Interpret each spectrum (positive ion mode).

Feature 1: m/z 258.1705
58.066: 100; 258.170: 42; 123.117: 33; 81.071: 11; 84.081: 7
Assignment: C13H24NO4+; most likely C13H23NO4 as [M+H]+. No structure assigned. Confidence 0.99. Retention 95 s.
Structure candidates for C13H23NO4 [M+H]+, most likely first: 0.39 4-oxo-4-(2,2,6,6-tetramethylpiperidin-4-yl)oxybutanoic acid, CC1(C)CC(OC(=O)CCC(=O)O)CC(C)(C)N1; 0.07 COC(=O)CC(=O)OC1CC(C)(C)NC(C)(C)C1; 0.54 not listed
Annotated peaks: 258.170: precursor; 123.117: C9H15+; 84.081: C5H10N+; 81.071: C6H9+; 58.066: C3H8N+

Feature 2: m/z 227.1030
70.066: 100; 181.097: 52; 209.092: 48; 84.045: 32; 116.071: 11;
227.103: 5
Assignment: [M+H]+, C10H14N2O4, O=C1CCC(C(=O)N2CCCC2C(=O)O)N1, PyroGlu-Pro [level 2]. Class: Organic acids and derivatives > Carboxylic acids and derivatives. Retention 104 s.
Annotated peaks: 227.103: precursor; 209.092: C10H13N2O3+ (H2O lost); 181.097: C9H13N2O2+ (CH2O2 lost); 116.071: C5H10NO2+; 84.045: C4H6NO+ (*C1CCC(=O)N1); 70.066: C4H8N+ pyrrolinium (proline/pyrrolidine immonium)

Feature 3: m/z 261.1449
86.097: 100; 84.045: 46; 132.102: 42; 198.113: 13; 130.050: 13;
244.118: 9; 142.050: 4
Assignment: [M+H]+ of gamma-Glutamylleucine (C11H20N2O5); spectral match. CC(C)CC(NC(=O)CCC(N)C(=O)O)C(=O)O Regioisomers cannot be ruled out by MS2. Retention 147 s.
Annotated peaks: 244.118: C11H18NO5+ (NH3 lost); 198.113: C10H16NO3+ (CH5NO2 lost); 142.050: C6H8NO3+; 132.102: C6H14NO2+; 130.050: C5H8NO3+; 86.097: C5H12N+; 84.045: C4H6NO+

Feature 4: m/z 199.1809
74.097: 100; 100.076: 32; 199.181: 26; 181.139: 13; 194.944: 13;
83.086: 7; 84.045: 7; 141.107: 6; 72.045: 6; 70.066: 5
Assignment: C11H23N2O+; most likely C11H22N2O as [M+H]+. No structure assigned. Class: Organic carbonic acids and derivatives. Confidence 0.92. Retention 105 s.
Structure candidates for C11H22N2O [M+H]+, most likely first: 0.20 3-cyclohexyl-1,1-diethylurea, CCN(CC)C(=O)NC1CCCCC1; 0.80 not listed
Annotated peaks: 199.181: precursor; 100.076: C5H10NO+ (C6H13N lost); 84.045: C4H6NO+; 83.086: C6H11+; 74.097: C4H12N+; 72.045: C3H6NO+; 70.066: C4H8N+

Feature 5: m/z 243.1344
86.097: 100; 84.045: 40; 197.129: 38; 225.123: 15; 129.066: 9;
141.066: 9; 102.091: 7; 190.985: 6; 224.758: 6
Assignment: C11H19N2O4+; most likely C11H18N2O4 as [M+H]+. No structure assigned. Class: Carboxylic acids and derivatives. Confidence 0.83. Retention 225 s.
Structure candidates for C11H18N2O4 [M+H]+, most likely first: 0.07 3-(5-butan-2-yl-3,6-dioxopiperazin-2-yl)propanoic acid, CCC(C)C1NC(=O)C(CCC(=O)O)NC1=O; 0.06 PyroglutamylIsoleucine, CCC(C)C(NC(=O)C1CCC(=O)N1)C(=O)O; 0.05 Pyroglutamylleucine, CC(C)CC(NC(=O)C1CCC(=O)N1)C(=O)O; 0.82 not listed
Annotated peaks: 197.129: C10H17N2O2+ (CH2O2 lost); 141.066: C6H9N2O2+; 129.066: C5H9N2O2+; 102.091: C5H12NO+; 86.097: C5H12N+; 84.045: C4H6NO+

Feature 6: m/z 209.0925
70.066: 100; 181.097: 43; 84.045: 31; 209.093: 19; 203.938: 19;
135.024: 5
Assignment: Composition C10H13N2O3+; not identified further. Class: Carboxylic acids and derivatives. Confidence 1.00. Retention 104 s.
Structure candidates, most likely first: 0.21 1,7-diazatricyclo[7.3.0.03,7]dodecane-2,6,8-trione, O=C1C2CCC(=O)N2C(=O)C2CCCN12 as [M+H]+; 0.10 Cyclo(Pro-Glu), O=C(O)CCC1NC(=O)C2CCCN2C1=O as [M+H-H2O]+; 0.06 PyroGlu-Pro, O=C1CCC(C(=O)N2CCCC2C(=O)O)N1 as [M+H-H2O]+; 0.63 not listed
Annotated peaks: 209.093: precursor; 181.097: C9H13N2O2+ (CO lost); 84.045: C4H6NO+; 70.066: C4H8N+

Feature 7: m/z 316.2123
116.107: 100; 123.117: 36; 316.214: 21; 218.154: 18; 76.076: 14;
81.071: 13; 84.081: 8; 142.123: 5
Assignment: C16H30NO5+; most likely C16H29NO5 as [M+H]+. No structure assigned. Confidence 0.97. Retention 126 s.
Structure candidates for C16H29NO5 [M+H]+, most likely first: 0.07 CCCON1C(C)(C)CC(OC(=O)CCC(=O)O)CC1(C)C; 0.06 COCCN1C(C)(C)CC(OC(=O)CCC(=O)O)CC1(C)C (in silico); 0.87 not listed
Annotated peaks: 316.214: precursor; 142.123: C8H16NO+; 123.117: C9H15+; 116.107: C6H14NO+; 84.081: C5H10N+; 81.071: C6H9+; 76.076: C3H10NO+

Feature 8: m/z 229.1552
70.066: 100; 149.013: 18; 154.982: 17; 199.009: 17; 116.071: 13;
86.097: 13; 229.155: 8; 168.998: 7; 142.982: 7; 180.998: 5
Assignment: C11H21N2O3+; most likely C11H20N2O3 as [M+H]+. No structure assigned. Class: Carboxylic acids and derivatives. Confidence 0.96. Retention 92 s.
Annotated peaks: 229.155: precursor; 116.071: C5H10NO2+; 86.097: C5H12N+; 70.066: C4H8N+

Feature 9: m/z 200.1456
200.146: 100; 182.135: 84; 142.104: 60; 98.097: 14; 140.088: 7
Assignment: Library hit: Triisopropanolamine borate; C9H18BNO3; [M+H]+; CC1CN2CC(C)OB(O1)OC(C)C2. Retention 88 s.

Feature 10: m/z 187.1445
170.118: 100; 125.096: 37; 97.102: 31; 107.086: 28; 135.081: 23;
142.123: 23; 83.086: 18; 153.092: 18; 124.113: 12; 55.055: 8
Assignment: C9H19N2O2+; most likely C9H18N2O2 as [M+H]+. No structure assigned. Confidence 0.87. Retention 184 s.
Structure candidates for C9H18N2O2 [M+H]+, most likely first: 0.48 nonanediamide, NC(=O)CCCCCCCC(N)=O; 0.52 not listed
Annotated peaks: 170.118: C9H16NO2+ (NH3 lost); 142.123: C8H16NO+ (CH3NO lost); 125.096: C8H13O+ (CH6N2O lost); 124.113: C8H14N+ (CH5NO2 lost); 107.086: C8H11+ (CH8N2O2 lost); 97.102: C7H13+ (C2H6N2O2 lost); 83.086: C6H11+; 55.055: C4H7+

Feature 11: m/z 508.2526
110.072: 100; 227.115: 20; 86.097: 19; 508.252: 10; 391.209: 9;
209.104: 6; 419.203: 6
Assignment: C22H34N7O7+; most likely C22H33N7O7 as [M+H]+. No structure assigned. Class: Polypeptides. Confidence 0.96. Retention 147 s.
Structure candidates for C22H33N7O7 [M+H]+, most likely first: 0.21 CCC(C)C(NC(=O)CNC(=O)C1CCC(=O)N1)C(=O)NC(Cc1cnc[nH]1)C(=O)NC(C)C(=O)O (in silico); 0.79 not listed
Annotated peaks: 508.252: precursor; 391.209: C18H27N6O4+; 227.115: C9H15N4O3+; 209.104: C9H13N4O2+; 110.072: C5H8N3+; 86.097: C5H12N+

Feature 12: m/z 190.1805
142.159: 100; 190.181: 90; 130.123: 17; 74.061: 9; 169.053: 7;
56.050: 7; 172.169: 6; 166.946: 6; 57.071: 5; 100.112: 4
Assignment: C10H24NO2+; most likely C10H23NO2 as [M+H]+. No structure assigned. Class: Organonitrogen compounds. Confidence 0.76. Retention 202 s.
Structure candidates for C10H23NO2 [M+H]+, most likely first: 0.08 N-butyl-N-(2-hydroxyethyl)butan-1-amine oxide, CCCC[N+]([O-])(CCO)CCCC (in silico); 0.04 2-(dibutylamino)ethane-1,1-diol, CCCCN(CCCC)CC(O)O; 0.88 not listed
Annotated peaks: 190.181: precursor; 172.169: C10H22NO+ (H2O lost); 142.159: C9H20N+ (CH4O2 lost); 130.123: C7H16NO+ (C3H8O lost); 100.112: C6H14N+ (C4H10O2 lost); 74.061: C3H8NO+; 57.071: C4H9+; 56.050: C3H6N+

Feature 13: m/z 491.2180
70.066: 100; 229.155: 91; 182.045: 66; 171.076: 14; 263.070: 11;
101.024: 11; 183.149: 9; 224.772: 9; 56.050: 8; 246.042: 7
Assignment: C20H35N4O8S+; most likely C20H34N4O8S as [M+H]+. No structure assigned. Class: Polypeptides. Confidence 0.98. Retention 133 s.
Annotated peaks: 229.155: C11H21N2O3+; 183.149: C10H19N2O+; 182.045: C8H8NO4+; 171.076: C7H11N2O3+; 101.024: C4H5O3+; 70.066: C4H8N+; 56.050: C3H6N+

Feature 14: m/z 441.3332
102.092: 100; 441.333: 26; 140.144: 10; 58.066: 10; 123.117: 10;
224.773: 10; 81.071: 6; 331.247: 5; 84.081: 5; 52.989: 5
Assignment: C24H45N2O5+; most likely C24H44N2O5 as [M+H]+. No structure assigned. Confidence 0.86. Retention 104 s.
Structure candidates for C24H44N2O5 [M+H]+, most likely first: 0.16 CC1(C)CC(OC(=O)CCC(=O)OC2CC(C)(C)N(CCO)C(C)(C)C2)CC(C)(C)N1 (in silico); 0.84 not listed
Annotated peaks: 441.333: precursor; 140.144: C9H18N+; 123.117: C9H15+; 102.092: C5H12NO+; 84.081: C5H10N+; 81.071: C6H9+; 58.066: C3H8N+

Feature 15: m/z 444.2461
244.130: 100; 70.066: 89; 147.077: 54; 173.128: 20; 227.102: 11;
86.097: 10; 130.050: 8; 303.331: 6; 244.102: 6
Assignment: C19H34N5O7+; most likely C19H33N5O7 as [M+H]+. No structure assigned. Confidence 0.96. Retention 96 s.
Annotated peaks: 244.130: C10H18N3O4+; 173.128: C8H17N2O2+; 147.077: C5H11N2O3+; 130.050: C5H8NO3+; 86.097: C5H12N+; 70.066: C4H8N+

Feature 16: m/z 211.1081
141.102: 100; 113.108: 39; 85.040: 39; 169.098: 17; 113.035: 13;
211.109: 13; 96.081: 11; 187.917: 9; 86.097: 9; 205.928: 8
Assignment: Composition C10H15N2O3+; not identified further. Class: Carboxylic acids and derivatives. Confidence 0.94. Retention 115 s.
Annotated peaks: 211.109: precursor; 169.098: C8H13N2O2+ (C2H2O lost); 141.102: C7H13N2O+ (C3H2O2 lost); 113.108: C6H13N2+ (C4H2O3 lost); 113.035: C4H5N2O2+ (C6H10O lost); 96.081: C6H10N+; 86.097: C5H12N+; 85.040: C3H5N2O+

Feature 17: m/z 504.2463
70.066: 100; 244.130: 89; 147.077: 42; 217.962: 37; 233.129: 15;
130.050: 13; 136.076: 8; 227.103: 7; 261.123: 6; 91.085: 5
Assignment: Composition C24H34N5O7+; not identified further. Class: Polypeptides. Confidence 1.00. Retention 216 s.
Annotated peaks: 261.123: C14H17N2O3+; 244.130: C10H18N3O4+; 233.129: C13H17N2O2+; 227.103: C10H15N2O4+; 147.077: C5H11N2O3+; 136.076: C8H10NO+; 130.050: C5H8NO3+; 70.066: C4H8N+

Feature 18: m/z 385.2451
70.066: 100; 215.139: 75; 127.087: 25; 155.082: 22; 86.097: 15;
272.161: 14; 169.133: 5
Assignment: C18H33N4O5+; most likely C18H32N4O5 as [M+H]+. No structure assigned. Class: Polypeptides. Confidence 0.99. Retention 214 s.
Structure candidates for C18H32N4O5 [M+H]+, most likely first: 0.11 CC(C)CC(N)C(=O)NCC(=O)N1CCCC1C(=O)NC(C(=O)O)C(C)C (in silico); 0.09 CCC(C)C(N)C(=O)NCC(=O)N1CCCC1C(=O)NC(C(=O)O)C(C)C (in silico); 0.80 not listed
Annotated peaks: 272.161: C12H22N3O4+; 215.139: C10H19N2O3+; 169.133: C9H17N2O+; 155.082: C7H11N2O2+; 127.087: C6H11N2O+; 86.097: C5H12N+; 70.066: C4H8N+

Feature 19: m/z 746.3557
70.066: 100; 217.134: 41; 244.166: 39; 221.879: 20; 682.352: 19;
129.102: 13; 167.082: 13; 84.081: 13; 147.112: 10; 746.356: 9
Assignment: C35H52N7O9S+; most likely C35H51N7O9S as [M+H]+. No structure assigned. Class: Polypeptides. Confidence 0.94. Retention 236 s.
Structure candidates for C35H51N7O9S [M+H]+, most likely first: 0.20 CS(=O)CCC(NC(=O)C1CCC(=O)N1)C(=O)N1CCCC1C(=O)NC(Cc1ccccc1)C(=O)N1CCCC1C(=O)NC(CCCCN)C(=O)O (in silico); 0.80 not listed
Annotated peaks: 746.356: precursor; 244.166: C11H22N3O3+; 217.134: C13H17N2O+; 167.082: C8H11N2O2+; 147.112: C6H15N2O2+; 129.102: C6H13N2O+; 84.081: C5H10N+; 70.066: C4H8N+

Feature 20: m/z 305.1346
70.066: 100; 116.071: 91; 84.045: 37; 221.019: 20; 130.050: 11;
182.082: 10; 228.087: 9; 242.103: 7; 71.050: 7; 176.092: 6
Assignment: C12H21N2O7+; most likely C12H20N2O7 as [M+H]+. No structure assigned. Confidence 0.97. Retention 89 s.
Annotated peaks: 242.103: C11H16NO5+ (CH5NO2 lost); 228.087: C10H14NO5+ (C2H7NO2 lost); 182.082: C9H12NO3+; 176.092: C7H14NO4+; 130.050: C5H8NO3+; 116.071: C5H10NO2+; 84.045: C4H6NO+; 71.050: C4H7O+; 70.066: C4H8N+

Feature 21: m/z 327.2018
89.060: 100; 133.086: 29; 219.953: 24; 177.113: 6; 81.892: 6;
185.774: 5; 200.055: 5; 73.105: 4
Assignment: heptaethylene glycol, OCCOCCOCCOCCOCCOCCOCCO; C14H30O8, [M+H]+. No standard was run. Confidence 0.95. Retention 221 s.
Structure candidates for C14H30O8 [M+H]+, most likely first: 0.95 heptaethylene glycol, OCCOCCOCCOCCOCCOCCOCCO; 0.05 not listed
Annotated peaks: 177.113: C8H17O4+ (*CCOCCOCCOCCO); 133.086: C6H13O3+ (*CCOCCOCCO); 89.060: C4H9O2+ (*CCOCCO)

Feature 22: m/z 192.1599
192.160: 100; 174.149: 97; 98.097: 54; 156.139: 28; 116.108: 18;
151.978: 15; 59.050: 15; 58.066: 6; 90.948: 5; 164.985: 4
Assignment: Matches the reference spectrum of Triisopropanolamine. Formula C9H21NO3, ion [M+H]+, structure CC(O)CN(CC(C)O)CC(C)O. Retention 93 s.
Annotated peaks: 192.160: precursor; 174.149: C9H20NO2+ (H2O lost); 156.139: C9H18NO+ (2 H2O lost); 116.108: C6H14NO+ (C3H8O2 lost); 98.097: C6H12N+ (C3H10O3 lost); 59.050: C3H7O+

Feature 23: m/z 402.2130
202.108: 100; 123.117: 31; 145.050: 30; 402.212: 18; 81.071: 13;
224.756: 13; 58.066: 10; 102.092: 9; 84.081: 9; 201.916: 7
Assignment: C19H32NO8+; most likely C19H31NO8 as [M+H]+. No structure assigned. Class: Carboxylic acids and derivatives. Confidence 0.95. Retention 169 s.
Structure candidates for C19H31NO8 [M+H]+, most likely first: 0.22 CC1(C)CC(OC(=O)CCC(=O)O)CC(C)(C)N1CCOC(=O)CCC(=O)O (in silico); 0.78 not listed
Annotated peaks: 402.212: precursor; 202.108: C9H16NO4+; 145.050: C6H9O4+; 123.117: C9H15+; 102.092: C5H12NO+; 84.081: C5H10N+; 81.071: C6H9+; 58.066: C3H8N+

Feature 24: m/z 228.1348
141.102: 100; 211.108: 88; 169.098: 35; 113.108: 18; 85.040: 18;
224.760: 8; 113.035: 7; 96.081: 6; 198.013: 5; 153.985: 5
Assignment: C10H18N3O3+; most likely C10H17N3O3 as [M+H]+. No structure assigned. Class: Carboxylic acids and derivatives. Confidence 0.89. Retention 115 s.
Structure candidates for C10H17N3O3 [M+H]+, most likely first: 0.39 Cordycedipeptide A, CCC(C)C1NC(=O)C(CC(N)=O)NC1=O; 0.20 CC(C)CC1NC(=O)C(CC(N)=O)NC1=O; 0.41 not listed
Annotated peaks: 211.108: C10H15N2O3+ (NH3 lost); 169.098: C8H13N2O2+ (C2H5NO lost); 141.102: C7H13N2O+ (C3H5NO2 lost); 113.108: C6H13N2+; 113.035: C4H5N2O2+; 96.081: C6H10N+; 85.040: C3H5N2O+

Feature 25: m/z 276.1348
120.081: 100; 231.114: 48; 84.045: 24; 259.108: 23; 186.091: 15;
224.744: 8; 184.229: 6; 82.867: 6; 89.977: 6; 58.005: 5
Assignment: Composition C14H18N3O3+; not identified further. Class: Carboxylic acids and derivatives. Confidence 1.00. Retention 176 s.
Structure candidates for C14H17N3O3 [M+H]+, most likely first: 0.30 Cyclo(S-Phe-S-Gln), NC(=O)CCC1NC(=O)C(Cc2ccccc2)NC1=O; 0.70 not listed
Annotated peaks: 259.108: C14H15N2O3+ (NH3 lost); 231.114: C13H15N2O2+ (CH3NO lost); 186.091: C12H12NO+ (C2H6N2O2 lost); 120.081: C8H10N+; 84.045: C4H6NO+

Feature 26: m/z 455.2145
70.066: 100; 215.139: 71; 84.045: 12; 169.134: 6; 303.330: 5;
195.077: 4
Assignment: C20H31N4O8+; most likely C20H30N4O8 as [M+H]+. No structure assigned. Confidence 0.95. Retention 215 s.
Structure candidates for C20H30N4O8 [M+H]+, most likely first: 0.20 CC(C)C(NC(=O)C1CCCN1C(=O)C(CCC(=O)O)NC(=O)C1CCC(=O)N1)C(=O)O (in silico); 0.80 not listed
Annotated peaks: 215.139: C10H19N2O3+; 195.077: C9H11N2O3+; 169.134: C9H17N2O+; 84.045: C4H6NO+; 70.066: C4H8N+

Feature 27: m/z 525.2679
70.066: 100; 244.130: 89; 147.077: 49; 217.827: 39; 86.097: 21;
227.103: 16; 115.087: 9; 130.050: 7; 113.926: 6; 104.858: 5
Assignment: Composition C23H37N6O8+; not identified further. Class: Polypeptides. Confidence 0.94. Retention 249 s.
Annotated peaks: 244.130: C10H18N3O4+; 227.103: C10H15N2O4+; 147.077: C5H11N2O3+; 130.050: C5H8NO3+; 115.087: C5H11N2O+; 86.097: C5H12N+; 70.066: C4H8N+

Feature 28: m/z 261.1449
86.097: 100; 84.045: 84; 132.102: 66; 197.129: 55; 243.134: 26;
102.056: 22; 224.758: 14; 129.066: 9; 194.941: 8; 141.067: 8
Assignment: C11H21N2O5+; most likely C11H20N2O5 as [M+H]+. No structure assigned. Confidence 0.97. Retention 89 s.
Structure candidates for C11H20N2O5 [M+H]+, most likely first: 0.43 glutamylisoleucine, CCC(C)C(NC(=O)C(N)CCC(=O)O)C(=O)O; 0.03 Glu-Leu, CC(C)CC(NC(=O)C(N)CCC(=O)O)C(=O)O; 0.03 gamma-Glu-Ile, CCC(C)C(NC(=O)CCC(N)C(=O)O)C(=O)O; 0.51 not listed
Annotated peaks: 243.134: C11H19N2O4+ (H2O lost); 197.129: C10H17N2O2+ (CH2O2 + H2O lost); 141.067: C6H9N2O2+; 132.102: C6H14NO2+; 129.066: C5H9N2O2+; 102.056: C4H8NO2+; 86.097: C5H12N+; 84.045: C4H6NO+

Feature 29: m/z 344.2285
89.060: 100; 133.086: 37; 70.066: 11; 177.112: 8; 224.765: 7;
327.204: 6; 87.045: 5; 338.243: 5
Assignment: heptaethylene glycol, OCCOCCOCCOCCOCCOCCOCCO; C14H30O8, [M+NH4]+. No standard was run. Confidence 0.94. Retention 221 s.
Structure candidates for C14H30O8 [M+NH4]+, most likely first: 0.94 heptaethylene glycol, OCCOCCOCCOCCOCCOCCOCCO; 0.06 not listed
Annotated peaks: 177.112: C8H17O4+ (*CCOCCOCCOCCO); 133.086: C6H13O3+ (*CCOCCOCCO); 89.060: C4H9O2+ (*CCOCCO); 87.045: C4H7O2+

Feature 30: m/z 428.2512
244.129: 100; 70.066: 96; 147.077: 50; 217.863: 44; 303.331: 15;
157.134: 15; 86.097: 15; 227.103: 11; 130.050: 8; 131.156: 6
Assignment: C19H34N5O6+; most likely C19H33N5O6 as [M+H]+. No structure assigned. Confidence 0.97. Retention 96 s.
Structure candidates for C19H33N5O6 [M+H]+, most likely first: 0.10 CCC(C)C(NC(=O)C(C)N)C(=O)N1CCCC1C(=O)NC(CCC(N)=O)C(=O)O (in silico); 0.07 CC(C)CC(NC(=O)C(C)N)C(=O)N1CCCC1C(=O)NC(CCC(N)=O)C(=O)O (in silico); 0.83 not listed
Annotated peaks: 244.129: C10H18N3O4+; 227.103: C10H15N2O4+; 157.134: C8H17N2O+; 147.077: C5H11N2O3+; 130.050: C5H8NO3+; 86.097: C5H12N+; 70.066: C4H8N+

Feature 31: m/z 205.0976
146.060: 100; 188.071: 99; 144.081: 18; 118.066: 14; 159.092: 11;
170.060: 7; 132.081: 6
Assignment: Level 2: Tryptophan | C11H12N2O2 | [M+H]+ | NC(Cc1c[nH]c2ccccc12)C(=O)O Ambiguous: O=C(O)CNCc1c[nH]c2ccccc12 fits too. Belongs to Indoles and derivatives. Retention 131 s.
Annotated peaks: 188.071: C11H10NO2+ (NH3 lost); 170.060: C11H8NO+ (H2O + NH3 lost); 159.092: C10H11N2+ (CH2O2 lost); 146.060: C9H8NO+ (C2H5NO lost); 144.081: C10H10N+ (CH3NO2 lost); 132.081: C9H10N+ (C2H3NO2 lost); 118.066: C8H8N+ (C3H5NO2 lost)

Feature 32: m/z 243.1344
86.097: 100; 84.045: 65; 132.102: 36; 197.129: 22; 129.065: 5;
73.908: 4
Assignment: Composition C11H19N2O4+; not identified further. Class: Carboxylic acids and derivatives. Confidence 1.00. Retention 91 s.
Annotated peaks: 197.129: C10H17N2O2+ (CH2O2 lost); 132.102: C6H14NO2+; 86.097: C5H12N+; 84.045: C4H6NO+

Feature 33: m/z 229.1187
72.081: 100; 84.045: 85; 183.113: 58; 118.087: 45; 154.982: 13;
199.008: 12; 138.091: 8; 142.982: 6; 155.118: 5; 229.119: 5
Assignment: Composition C10H17N2O4+; not identified further. Class: Carboxylic acids and derivatives. Confidence 1.00. Retention 143 s.
Structure candidates for C10H16N2O4 [M+H]+, most likely first: 0.29 Pyroglutamylvaline, CC(C)C(NC(=O)C1CCC(=O)N1)C(=O)O; 0.07 3-(3,6-dioxo-5-propan-2-ylpiperazin-2-yl)propanoic acid, CC(C)C1NC(=O)C(CCC(=O)O)NC1=O; 0.64 not listed
Annotated peaks: 229.119: precursor; 183.113: C9H15N2O2+ (CH2O2 lost); 155.118: C8H15N2O+ (C2H2O3 lost); 138.091: C8H12NO+ (C2H5NO3 lost); 118.087: C5H12NO2+; 84.045: C4H6NO+; 72.081: C4H10N+

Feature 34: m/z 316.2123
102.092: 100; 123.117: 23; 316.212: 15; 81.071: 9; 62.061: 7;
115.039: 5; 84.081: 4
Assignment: C16H30NO5+; most likely C16H29NO5 as [M+H]+. No structure assigned. Class: Fatty Acyls. Confidence 0.91. Retention 159 s.
Structure candidates for C16H29NO5 [M+H]+, most likely first: 0.11 COC(=O)CCC(=O)OCCN1C(C)(C)CC(O)CC1(C)C; 0.03 CC1(C)CC(OC(=O)CCCC(=O)O)CC(C)(C)N1CCO (in silico); 0.03 COC(=O)CCC(=O)OC1CC(C)(C)N(CCO)C(C)(C)C1 (in silico); 0.83 not listed
Annotated peaks: 316.212: precursor; 123.117: C9H15+; 115.039: C5H7O3+; 102.092: C5H12NO+; 84.081: C5H10N+; 81.071: C6H9+; 62.061: C2H8NO+

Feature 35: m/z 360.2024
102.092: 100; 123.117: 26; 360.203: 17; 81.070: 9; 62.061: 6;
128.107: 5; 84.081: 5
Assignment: Composition C17H30NO7+; not identified further. Confidence 0.97. Retention 119 s.
Annotated peaks: 360.203: precursor; 128.107: C7H14NO+; 123.117: C9H15+; 102.092: C5H12NO+; 84.081: C5H10N+; 81.070: C6H9+; 62.061: C2H8NO+

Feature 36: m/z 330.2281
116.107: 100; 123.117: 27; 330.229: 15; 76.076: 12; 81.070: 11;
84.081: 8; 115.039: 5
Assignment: C17H32NO5+; most likely C17H31NO5 as [M+H]+. No structure assigned. Confidence 0.96. Retention 223 s.
Structure candidates for C17H31NO5 [M+H]+, most likely first: 0.09 COCCN1C(C)(C)CC(OC(=O)CCCC(=O)O)CC1(C)C (in silico); 0.06 COCCN1C(C)(C)CC(OC(=O)CCC(=O)OC)CC1(C)C (in silico); 0.85 not listed
Annotated peaks: 330.229: precursor; 123.117: C9H15+; 116.107: C6H14NO+; 115.039: C5H7O3+; 84.081: C5H10N+; 81.070: C6H9+; 76.076: C3H10NO+

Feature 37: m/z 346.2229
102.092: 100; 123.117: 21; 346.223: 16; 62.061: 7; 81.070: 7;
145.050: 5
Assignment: Composition C17H32NO6+; not identified further. Confidence 0.99. Retention 102 s.
Annotated peaks: 346.223: precursor; 145.050: C6H9O4+; 123.117: C9H15+; 102.092: C5H12NO+; 81.070: C6H9+; 62.061: C2H8NO+

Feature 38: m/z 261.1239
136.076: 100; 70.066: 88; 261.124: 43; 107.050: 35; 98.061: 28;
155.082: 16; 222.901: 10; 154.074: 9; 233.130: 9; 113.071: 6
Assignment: cyclo(tyrosyl-prolyl), C14H16N2O3, [M+H]+, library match (level 2). SMILES O=C1C(Cc2ccc(O)cc2)N=C(O)C2CCCN12. Retention 206 s.
Annotated peaks: 261.124: precursor; 233.130: C13H17N2O2+ (CO lost); 155.082: C7H11N2O2+ (*C1N=C(O)C2CCCN2C1=O); 136.076: C8H10NO+ tyrosine immonium; 113.071: C5H9N2O+; 107.050: C7H7O+ hydroxybenzyl; 98.061: C5H8NO+; 70.066: C4H8N+ pyrrolinium (proline/pyrrolidine immonium)

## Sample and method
Instrument: Q Exactive HF
Sample metadata: extract: 80% methanol; run type: medium control; medium: BG11; treatment: CutA protein flow injection
Data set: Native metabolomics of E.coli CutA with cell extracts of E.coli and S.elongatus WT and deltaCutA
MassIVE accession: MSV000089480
